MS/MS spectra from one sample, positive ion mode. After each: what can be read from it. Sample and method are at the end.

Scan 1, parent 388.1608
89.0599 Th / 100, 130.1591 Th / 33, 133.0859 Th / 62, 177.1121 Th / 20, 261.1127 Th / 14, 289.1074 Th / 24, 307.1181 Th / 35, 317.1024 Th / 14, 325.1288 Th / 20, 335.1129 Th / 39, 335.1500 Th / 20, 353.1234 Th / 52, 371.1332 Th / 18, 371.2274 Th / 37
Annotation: The ion is C17H26NO9+. (p = 1.00). Observed at 3.4 min.
Peak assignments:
89.0599 C4H9O2+
133.0859 C6H13O3+
177.1121 C8H17O4+
261.1127 C15H17O4+
289.1074 C16H17O5+
307.1181 C16H19O6+
317.1024 C17H17O6+
325.1288 C16H21O7+
335.1129 C17H19O7+
353.1234 C17H21O8+
371.1332 C17H23O9+

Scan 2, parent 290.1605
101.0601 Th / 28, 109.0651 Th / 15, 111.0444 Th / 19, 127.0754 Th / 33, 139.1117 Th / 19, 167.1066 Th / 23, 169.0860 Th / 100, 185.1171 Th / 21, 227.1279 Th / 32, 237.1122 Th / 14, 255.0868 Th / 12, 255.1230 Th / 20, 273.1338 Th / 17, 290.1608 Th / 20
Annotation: The ion is C13H24NO6+. (p = 0.99). Observed at 3.4 min.
Peak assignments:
101.0601 C5H9O2+
109.0651 C7H9O+
111.0444 C6H7O2+
127.0754 C7H11O2+
139.1117 C9H15O+
167.1066 C10H15O2+
169.0860 C9H13O3+
185.1171 C10H17O3+
227.1279 C12H19O4+
237.1122 C13H17O4+
255.1230 C13H19O5+
273.1338 C13H21O6+
290.1608 precursor

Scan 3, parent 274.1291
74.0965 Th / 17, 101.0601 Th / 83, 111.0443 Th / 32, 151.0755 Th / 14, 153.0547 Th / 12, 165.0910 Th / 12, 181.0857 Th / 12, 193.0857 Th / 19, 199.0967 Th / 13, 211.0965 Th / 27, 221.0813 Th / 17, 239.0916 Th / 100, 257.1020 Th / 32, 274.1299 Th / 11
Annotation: Likely formula C12H16O6 ([M+NH4]+, ion C12H20NO6+). (p = 0.99). Observed at 3.4 min.
Peak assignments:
101.0601 C5H9O2+
111.0443 C6H7O2+
151.0755 C9H11O2+
153.0547 C8H9O3+
165.0910 C10H13O2+
181.0857 C10H13O3+
193.0857 C11H13O3+
199.0967 C10H15O4+
211.0965 C11H15O4+
221.0813 C12H13O4+
239.0916 C12H15O5+
257.1020 C12H17O6+
274.1299 precursor

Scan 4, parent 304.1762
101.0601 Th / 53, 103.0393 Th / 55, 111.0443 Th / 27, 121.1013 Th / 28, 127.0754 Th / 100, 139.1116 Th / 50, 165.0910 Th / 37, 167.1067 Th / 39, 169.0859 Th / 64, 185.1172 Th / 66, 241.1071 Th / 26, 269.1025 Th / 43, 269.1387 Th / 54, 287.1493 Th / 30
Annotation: Likely formula C14H22O6 ([M+NH4]+, ion C14H26NO6+). (p = 0.99). Observed at 3.4 min.
Peak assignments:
101.0601 C5H9O2+
103.0393 C4H7O3+
111.0443 C6H7O2+
121.1013 C9H13+
127.0754 C7H11O2+
139.1116 C9H15O+
165.0910 C10H13O2+
167.1067 C10H15O2+
169.0859 C9H13O3+
185.1172 C10H17O3+
241.1071 C12H17O5+
269.1387 C14H21O5+
287.1493 C14H23O6+

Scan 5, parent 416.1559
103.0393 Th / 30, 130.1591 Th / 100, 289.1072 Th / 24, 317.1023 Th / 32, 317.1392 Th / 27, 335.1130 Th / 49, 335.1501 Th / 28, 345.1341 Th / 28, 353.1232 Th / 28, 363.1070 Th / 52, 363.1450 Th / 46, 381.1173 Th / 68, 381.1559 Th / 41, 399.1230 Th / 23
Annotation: The ion is C18H26NO10+. (p = 0.98). Observed at 3.4 min.
Peak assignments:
103.0393 C4H7O3+
289.1072 C16H17O5+
317.1023 C17H17O6+
335.1130 C17H19O7+
353.1232 C17H21O8+
363.1070 C18H19O8+
381.1173 C18H21O9+

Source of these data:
Organism listed for the study: Cyanobacteria
MS platform: Q Exactive
Preparation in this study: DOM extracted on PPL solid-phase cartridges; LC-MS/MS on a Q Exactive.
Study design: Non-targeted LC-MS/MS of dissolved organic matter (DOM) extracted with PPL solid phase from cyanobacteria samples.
Run details: extract: PPL solid phase extraction; material: dissolved organic matter PPL extract
Dataset: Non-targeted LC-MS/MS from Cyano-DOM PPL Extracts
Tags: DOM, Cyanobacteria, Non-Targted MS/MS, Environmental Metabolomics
